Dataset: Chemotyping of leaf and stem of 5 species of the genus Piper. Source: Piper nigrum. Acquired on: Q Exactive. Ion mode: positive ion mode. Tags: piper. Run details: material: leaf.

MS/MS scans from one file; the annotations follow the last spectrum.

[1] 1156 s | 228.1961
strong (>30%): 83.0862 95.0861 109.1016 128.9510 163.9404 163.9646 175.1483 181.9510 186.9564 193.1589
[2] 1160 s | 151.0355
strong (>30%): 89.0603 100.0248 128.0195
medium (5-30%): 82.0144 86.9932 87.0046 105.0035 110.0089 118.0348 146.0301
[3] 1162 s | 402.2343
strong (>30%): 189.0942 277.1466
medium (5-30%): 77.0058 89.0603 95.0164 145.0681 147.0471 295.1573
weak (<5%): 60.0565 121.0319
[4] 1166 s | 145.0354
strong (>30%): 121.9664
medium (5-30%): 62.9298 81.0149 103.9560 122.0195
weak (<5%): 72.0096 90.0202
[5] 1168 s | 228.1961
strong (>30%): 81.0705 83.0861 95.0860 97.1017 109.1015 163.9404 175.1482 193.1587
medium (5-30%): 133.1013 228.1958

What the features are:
1 (228.1961): Composition C13H26NO2+; not identified further. Estimated probability 1.00.
Fragment ions: 193.1589 = C13H21O+ (loss of H2O + NH3); 175.1483 = C13H19+ (loss of 2 H2O + NH3); 109.1016 = C8H13+; 95.0861 = C7H11+; 83.0862 = C6H11+
2 (151.0355): Unknown.
3 (402.2343): Unassigned.
4 (145.0354): Not annotated.
5 (228.1961): Composition C13H26NO2+; not identified further.
Fragment ions: 228.1958 = C13H26NO2+ precursor; 193.1587 = C13H21O+ (loss of H2O + NH3); 175.1482 = C13H19+ (loss of 2 H2O + NH3); 133.1013 = C10H13+ (loss of C3H13NO2); 109.1015 = C8H13+; 97.1017 = C7H13+; 95.0860 = C7H11+; 83.0861 = C6H11+; 81.0705 = C6H9+
